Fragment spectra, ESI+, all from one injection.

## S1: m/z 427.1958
strong (>30%): 187.076 [C12H11O2+] 229.122 [C15H17O2+] 247.133 [C15H19O3+]
medium (5-30%): 85.029 [C4H5O2+] 155.085 [C12H11+] 159.080 [C11H11O+] 183.117 [C14H15+] 201.126 265.143 [C15H21O4+] 427.192 [C21H31O9+ (precursor)]
Annotation: C21H31O9+; most likely C21H30O9 as [M+H]+. No structure assigned. RT 2.7 min.

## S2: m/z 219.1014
strong (>30%): 174.068 [C11H10O2+•] 189.091 [C12H13O2+ loss of CH2O] 201.091 [C13H13O2+ loss of H2O] 219.101 [C13H15O3+ (precursor)]
medium (5-30%): 129.070 [C10H9+ loss of C3H6O3] 131.086 [C10H11+ loss of C3H4O3] 141.070 [C11H9+ loss of C2H6O3] 157.065 [C11H9O+ loss of C2H6O2] 158.072 [C11H10O+•] 159.080 [C11H11O+ loss of C2H4O2]
Annotation: Ion formula C13H15O3+; adduct and structure open. RT 2.5 min.

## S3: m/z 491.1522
strong (>30%): 205.047 [C9H10NaO4+] 491.151 [C22H28NaO11+ (precursor)]
medium (5-30%): 206.051 266.075
weak (<5%): 131.998 140.175 223.057 267.083 319.785 401.117
Annotation: C22H28NaO11+; most likely C22H28O11 as [M+Na]+. No structure assigned. RT 2.6 min.
Chance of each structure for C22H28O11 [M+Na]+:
COc1cc(C(=O)C(CO)Oc2c(OC)cc(C(O)C(O)CO)cc2OC)cc(OC)c1O (in silico): 0.19
something else: 0.81

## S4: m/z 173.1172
strong (>30%): 97.065 [C6H9O+ loss of C3H8O2] 141.091 [C8H13O2+ loss of CH4O] 150.014
medium (5-30%): 81.071 [C6H9+ loss of C3H8O3] 95.086 [C7H11+ loss of C2H6O3] 122.020 123.081 [C8H11O+ loss of CH6O2] 145.065 148.977 149.940
Annotation: C9H17O3+; most likely C9H16O3 as [M+H]+. No structure assigned. RT 2.1 min.
Chance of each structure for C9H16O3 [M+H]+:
methyl 3-(oxan-3-yl)propanoate, COC(=O)CCC1CCCOC1: 0.11
something else: 0.89

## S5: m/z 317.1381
strong (>30%): 137.060 [C8H9O2+] 149.060 [C9H9O2+] 151.075 [C9H11O2+] 175.075 [C11H11O2+] 271.096 [C16H15O4+ loss of C2H6O]
medium (5-30%): 123.044 [C7H7O2+] 147.044 [C9H7O2+] 165.055 [C9H9O3+] 253.085 299.127 [C18H19O4+ loss of H2O]
Annotation: Ion formula C18H21O5+; adduct and structure open. RT 2.4 min.

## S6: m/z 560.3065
strong (>30%): 132.066 [C5H10NO3+] 380.243 [C21H34NO5+] 398.254 [C21H36NO6+]
medium (5-30%): 60.045 [C2H6NO+] 85.029 [C4H5O2+] 91.055 [C7H7+] 326.211 344.220 362.232 560.308 [C27H46NO11+ (precursor)]
Annotation: C27H46NO11+; most likely C27H45NO11 as [M+H]+. No structure assigned. RT 2.8 min.

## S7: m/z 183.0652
strong (>30%): 95.050 [C6H7O+ loss of C3H4O3] 123.044 [C7H7O2+ loss of C2H4O2]
medium (5-30%): 140.047 [C7H8O3+•] 155.070 [C8H11O3+ loss of CO] 183.065 [C9H11O4+ (precursor)]
weak (<5%): 53.039 [C4H5+] 67.055 [C5H7+] 105.045 123.080 124.047
Annotation: Putatively Syringaldehyde (C9H10O4, [M+H]+): COc1cc(C=O)cc(OC)c1O A positional isomer or stereoisomer could give the same spectrum. Belongs to Phenols. RT 2.6 min.

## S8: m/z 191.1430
strong (>30%): 191.143 [C13H19O+ (precursor)]
medium (5-30%): 69.034 [C4H5O+] 83.050 [C5H7O+] 107.086 [C8H11+ loss of C5H8O] 121.101 [C9H13+ loss of C4H6O] 131.086 [C10H11+ loss of C3H8O] 133.101 [C10H13+ loss of C3H6O] 135.080 [C9H11O+ loss of C4H8] 173.132 [C13H17+ loss of H2O]
weak (<5%): 147.117 [C11H15+ loss of C2H4O]
Annotation: Ion formula C13H19O+; adduct and structure open. RT 2.6 min.

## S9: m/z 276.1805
strong (>30%): 198.149 [C11H20NO2+ loss of C2H6O3] 216.159 [C11H22NO3+ loss of C2H4O2] 276.181 [C13H26NO5+ (precursor)]
medium (5-30%): 86.060 [C4H8NO+] 87.045 [C4H7O2+] 95.086 [C7H11+] 107.050 [C7H7O+] 138.055 [C7H8NO2+] 139.039 [C7H7O3+] 258.170 [C13H24NO4+ loss of H2O]
Annotation: C13H26NO5+; most likely C13H25NO5 as [M+H]+. No structure assigned. Likely class: Carboxylic acids and derivatives. RT 2.4 min.
Chance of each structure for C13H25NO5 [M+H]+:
CCCCCC(O)C(CC(=O)O)NCCCC(=O)O (in silico): 0.11
something else: 0.89

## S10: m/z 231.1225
strong (>30%): 83.086 [C6H11+] 111.081 [C7H11O+] 175.096 [C8H15O4+ loss of C3H4O] 184.170 231.122 [C11H19O5+ (precursor)]
medium (5-30%): 55.055 [C4H7+] 69.071 [C5H9+] 129.091 [C7H13O2+] 157.086 [C8H13O3+ loss of C3H6O2] 213.043
Annotation: Ion formula C11H19O5+; adduct and structure open. RT 2.7 min.
Chance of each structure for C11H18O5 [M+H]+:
8-(oxiran-2-ylmethoxy)-8-oxooctanoic acid, O=C(O)CCCCCCC(=O)OCC1CO1: 0.26
something else: 0.74

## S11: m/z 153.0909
strong (>30%): 93.070 [C7H9+ loss of C2H4O2] 107.086 [C8H11+ loss of CH2O2] 111.044 [C6H7O2+ loss of C3H6] 111.081 [C7H11O+ loss of C2H2O] 111.969 125.060 [C7H9O2+ loss of C2H4] 135.081 [C9H11O+ loss of H2O] 143.034 153.091 [C9H13O2+ (precursor)]
medium (5-30%): 125.024
Annotation: Ion formula C9H13O2+; adduct and structure open. RT 2.8 min.

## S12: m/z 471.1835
strong (>30%): 471.183 [C20H32NaO11+ (precursor)]
medium (5-30%): 185.042 [C6H10NaO5+] 234.086 [C11H15NaO4+•] 259.078 [C9H16NaO7+]
weak (<5%): 95.011 [C3H4NaO2+] 113.021 [C3H6NaO3+] 219.062 [C10H12NaO4+] 235.092 277.105 [C13H18NaO5+] 441.173 [C19H30NaO10+ loss of CH2O]
Annotation: C20H32NaO11+; most likely C20H32O11 as [M+Na]+. No structure assigned. Likely class: Benzene and substituted derivatives. RT 2.5 min.
Chance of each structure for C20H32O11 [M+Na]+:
COc1cc(CCCO)cc(OC)c1OC(CO)COC1OC(CO)C(O)C(O)C1O (in silico): 0.19
COc1cc(OC(CO)COC2OC(CO)C(O)C(O)C2O)c(OC)cc1CCCO: 0.13
something else: 0.68

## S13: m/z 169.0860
strong (>30%): 95.086 [C7H11+ loss of C2H2O3] 105.070 [C8H9+ loss of CH2O2 + H2O] 109.065 [C7H9O+ loss of C2H4O2] 123.081 [C8H11O+ loss of CH2O2] 125.060 [C7H9O2+ loss of C2H4O] 151.075 [C9H11O2+ loss of H2O] 169.086 [C9H13O3+ (precursor)]
medium (5-30%): 81.070 [C6H9+ loss of C3H4O3] 97.065 [C6H9O+ loss of C3H4O2] 141.055 [C7H9O3+ loss of C2H4]
Annotation: Ion formula C9H13O3+; adduct and structure open. RT 2.3 min.

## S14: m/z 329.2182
strong (>30%): 155.107 [C9H15O2+] 175.119 [C6H15N4O2+] 329.218 [C15H29N4O4+ (precursor)]
medium (5-30%): 60.056 70.066 [C4H8N+] 95.086 112.087 [C5H10N3+] 116.071 [C5H10NO2+] 137.096 [C9H13O+] 158.092 [C6H12N3O2+]
Annotation: Level 3: related to the [M+H]+ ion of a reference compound, CCCC=CC(=O)NC(CCCNC(=N)N)C(=O)O, with +C3H6O (+58.0419 Da). Likely C15H28N4O4, observed as [M+H]+. The formula is firmer than the structure. RT 2.9 min.

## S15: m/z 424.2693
strong (>30%): 424.269 [C23H38NO6+ (precursor)]
medium (5-30%): 91.055 [C7H7+] 94.066 [C6H8N+] 194.154 [C12H20NO+] 208.170 [C13H22NO+] 226.180 [C13H24NO2+] 310.215 [C18H30O4+•] 328.227 [C21H30NO2+ loss of C2H8O4] 346.238 [C21H32NO3+ loss of C2H6O3] 406.261 [C23H36NO5+ loss of H2O]
Annotation: Ion formula C23H38NO6+; adduct and structure open. RT 2.9 min.

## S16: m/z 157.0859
strong (>30%): 55.055 [C4H7+] 69.070 [C5H9+ loss of C3H4O3] 83.086 [C6H11+ loss of C2H2O3] 125.003
medium (5-30%): 56.965 97.008 106.992 111.081 [C7H11O+ loss of CH2O2] 115.964 133.975
Annotation: Ion formula C8H13O3+; adduct and structure open. RT 2.7 min.
Chance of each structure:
Suberic acid, O=C(O)CCCCCCC(=O)O as [M+H-H2O]+: 0.19
3,3,5-trimethyloxane-2,6-dione, CC1CC(C)(C)C(=O)OC1=O as [M+H]+: 0.08
3-ethyl-3-methyloxane-2,6-dione, CCC1(C)CCC(=O)OC1=O as [M+H]+: 0.07
3,3-dimethyloxepane-2,7-dione, CC1(C)CCCC(=O)OC1=O as [M+H]+: 0.06
something else: 0.60

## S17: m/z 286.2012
strong (>30%): 198.149 [C11H20NO2+ loss of C4H8O2] 216.159 [C11H22NO3+ loss of C4H6O]
medium (5-30%): 86.061 [C4H8NO+] 87.045 [C4H7O2+] 91.902 130.122 [C7H16NO+] 214.794 216.074 268.190 [C15H26NO3+ loss of H2O] 286.201 [C15H28NO4+ (precursor)]
Annotation: Ion formula C15H28NO4+; adduct and structure open. RT 2.6 min.

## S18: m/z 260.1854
strong (>30%): 98.060 [C5H8NO+] 260.185 [C13H26NO4+ (precursor)]
medium (5-30%): 69.071 [C5H9+] 86.060 [C4H8NO+] 87.045 [C4H7O2+] 118.835 139.889 156.138 [C9H18NO+] 196.170 [C12H22NO+ loss of CH2O2 + H2O] 224.165 [C13H22NO2+ loss of 2 H2O]
Annotation: Ion formula C13H26NO4+; adduct and structure open. Likely class: Carboxylic acids and derivatives. RT 2.5 min.

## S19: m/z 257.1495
strong (>30%): 142.123 [C8H16NO+] 154.123 [C9H16NO+] 186.113 [C9H16NO3+ loss of C3H5NO] 198.113 [C10H16NO3+ loss of C2H5NO] 257.151 [C12H21N2O4+ (precursor)]
medium (5-30%): 70.030 [C3H4NO+] 129.066 [C5H9N2O2+] 140.068 140.107 [C8H14NO+] 239.139 [C12H19N2O3+ loss of H2O]
Annotation: C12H21N2O4+; most likely C12H20N2O4 as [M+H]+. No structure assigned. RT 2.9 min.

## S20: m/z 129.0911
strong (>30%): 55.055 [C4H7+ loss of C3H6O2] 69.071 [C5H9+ loss of C2H4O2] 83.086 [C6H11+ loss of CH2O2]
medium (5-30%): 55.019 [C3H3O+ loss of C4H10O] 56.966 60.958 87.081 [C5H11O+ loss of C2H2O] 97.008 111.081 [C7H11O+ loss of H2O] 129.091 [C7H13O2+ (precursor)]
Annotation: C7H13O2+; most likely C7H12O2 as [M+H]+. No structure assigned. Likely class: Lactones. RT 2.7 min.
Chance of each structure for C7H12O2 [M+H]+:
CCC1CCCC(=O)O1: 0.04
4-butan-2-yloxetan-2-one, CCC(C)C1CC(=O)O1: 0.04
CC1CCC(=O)OC1C: 0.04
something else: 0.88

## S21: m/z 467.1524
strong (>30%): 467.152 [C20H28NaO11+ (precursor)]
medium (5-30%): 95.011 [C3H4NaO2+] 113.021 [C3H6NaO3+] 153.019 [C7H5O4+] 185.042 [C6H10NaO5+] 201.037 [C6H10NaO6+] 230.054
weak (<5%): 112.013 203.052 [C6H12NaO6+] 259.079 [C9H16NaO7+]
Annotation: C20H28NaO11+; most likely C20H28O11 as [M+Na]+. No structure assigned. RT 2.7 min.
Chance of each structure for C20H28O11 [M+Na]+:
COC(=O)C=Cc1ccc(OC(CO)COC2OC(CO)C(O)C(O)C2O)c(OC)c1 (in silico): 0.11
something else: 0.89

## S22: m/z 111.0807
strong (>30%): 55.055 [C4H7+ loss of C3H4O] 70.942 83.086 [C6H11+ loss of CO] 88.953 111.081 [C7H11O+ (precursor)]
medium (5-30%): 55.019 [C3H3O+ loss of C4H8] 56.966 67.055 [C5H7+ loss of C2H4O] 83.050 [C5H7O+ loss of C2H4] 93.070 [C7H9+ loss of H2O]
Annotation: Ion formula C7H11O+; adduct and structure open. RT 2.2 min.

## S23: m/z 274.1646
strong (>30%): 114.055 [C5H8NO2+] 142.050 [C6H8NO3+] 160.060 [C6H10NO4+]
medium (5-30%): 74.024 [C2H4NO2+] 86.061 [C4H8NO+] 87.044 [C4H7O2+] 112.076 [C6H10NO+] 139.039 [C7H7O3+] 228.160 [C12H22NO3+ loss of CH2O2] 274.165 [C13H24NO5+ (precursor)]
Annotation: C13H24NO5+; most likely C13H23NO5 as [M+H]+. No structure assigned. Likely class: Carboxylic acids and derivatives. RT 2.4 min.
Chance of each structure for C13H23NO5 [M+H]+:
CCCCCC(=O)CC(NCCCC(=O)O)C(=O)O (in silico): 0.21
something else: 0.79

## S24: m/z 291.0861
strong (>30%): 123.044 [C7H7O2+] 139.039 [C7H7O3+]
medium (5-30%): 147.044 [C9H7O2+] 165.055 [C9H9O3+] 207.065 [C11H11O4+ loss of C4H4O2] 291.086 [C15H15O6+ (precursor)]
weak (<5%): 140.042 151.039 [C8H7O3+] 161.060 [C10H9O2+] 179.070 [C10H11O3+]
Annotation: epicatechin, C15H14O6, [M+H]+, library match (level 2). SMILES Oc1cc(O)c2c(c1)OC(c1ccc(O)c(O)c1)C(O)C2 The spectrum does not separate it from 3`,4,4`,5,7-Pentahydroxyflavan (Oc1cc(O)c2c(c1)OC(c1ccc(O)c(O)c1)CC2O). Compound class: Flavonoids. RT 2.4 min.

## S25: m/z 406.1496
strong (>30%): 151.039 [C8H7O3+] 303.086 [C16H15O6+]
medium (5-30%): 87.045 [C4H7O2+] 104.071 [C4H10NO2+] 123.044 [C7H7O2+] 139.039 [C7H7O3+] 165.055 [C9H9O3+] 304.089
weak (<5%): 147.044 [C9H7O2+] 181.049 [C9H9O4+]
Annotation: C20H24NO8+; most likely C20H23NO8 as [M+H]+. No structure assigned. RT 2.3 min.
Chance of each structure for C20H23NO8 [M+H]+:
O=C(O)CCCNCc1c(O)cc(O)c2c1OC(c1ccc(O)c(O)c1)C(O)C2 (in silico): 0.20
something else: 0.80

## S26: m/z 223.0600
strong (>30%): 223.060 [C11H11O5+ (precursor)]
medium (5-30%): 107.050 [C7H7O+] 163.039 [C9H7O3+ loss of C2H4O2] 163.075 190.026 [C10H6O4+•] 191.068 208.037 [C10H8O5+•]
weak (<5%): 191.035 [C10H7O4+ loss of CH4O] 205.050 [C11H9O4+ loss of H2O] 205.123
Annotation: Ion formula C11H11O5+; adduct and structure open. RT 3.0 min.
Chance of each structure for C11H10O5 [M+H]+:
7-hydroxy-6-(hydroxymethyl)-8-methoxychromen-2-one, COc1c(O)c(CO)cc2ccc(=O)oc12: 0.05
Fraxidin, COc1cc2ccc(=O)oc2c(O)c1OC: 0.04
Arteminin, COc1cc(OC)c2oc(=O)ccc2c1O: 0.03
Leptodactylone, COc1cc(OC)c2ccc(=O)oc2c1O: 0.03
something else: 0.85

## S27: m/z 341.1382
strong (>30%): 137.060 [C8H9O2+] 187.076 [C12H11O2+] 291.101 [C19H15O3+ loss of CH6O2]
medium (5-30%): 175.076 [C11H11O2+] 189.090 [C12H13O2+] 197.079 217.086 [C13H13O3+] 279.101 311.128 [C19H19O4+ loss of CH2O] 323.128 [C20H19O4+ loss of H2O]
Annotation: Ion formula C20H21O5+; adduct and structure open. RT 2.8 min.

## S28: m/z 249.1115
strong (>30%): 249.112 [C14H17O4+ (precursor)]
medium (5-30%): 129.070 [C10H9+] 131.086 [C10H11+] 157.065 [C11H9O+ loss of C3H8O3] 159.080 [C11H11O+ loss of C3H6O3] 161.096 [C11H13O+ loss of C3H4O3] 187.076 [C12H11O2+ loss of C2H6O2] 189.090 [C12H13O2+ loss of C2H4O2] 204.078 [C12H12O3+•] 231.101 [C14H15O3+ loss of H2O]
Annotation: Ion formula C14H17O4+; adduct and structure open. RT 2.5 min.

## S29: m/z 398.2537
strong (>30%): 105.070 [C8H9+] 132.065 [C5H10NO3+] 258.170 [C13H24NO4+] 276.180 [C13H26NO5+] 398.256 [C21H36NO6+ (precursor)]
medium (5-30%): 60.045 [C2H6NO+] 240.159 [C13H22NO3+] 266.150 362.231 380.244 [C21H34NO5+ loss of H2O]
Annotation: C21H36NO6+; most likely C21H35NO6 as [M+H]+. No structure assigned. RT 2.9 min.

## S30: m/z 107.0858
strong (>30%): 79.055 [C6H7+ loss of C2H4] 91.055 [C7H7+ loss of CH4] 105.070 107.086 [C8H11+ (precursor)]
medium (5-30%): 65.039 [C5H5+ loss of C3H6] 95.049 97.008
weak (<5%): 67.055 92.058 92.063
Annotation: Ion formula C8H11+; adduct and structure open. RT 2.5 min.
Chance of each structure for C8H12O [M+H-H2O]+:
2,5-dimethylcyclohexa-2,4-dien-1-ol, CC1=CC=C(C)C(O)C1: 0.07
1,5-dimethylcyclohexa-2,4-dien-1-ol, CC1=CC=CC(C)(O)C1: 0.06
1,4-dimethylcyclohexa-2,4-dien-1-ol, CC1=CCC(C)(O)C=C1: 0.05
something else: 0.82

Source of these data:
MS platform: Q Exactive
Sample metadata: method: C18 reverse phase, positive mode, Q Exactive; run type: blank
Data set: ONR Primary - Stool and Plasma
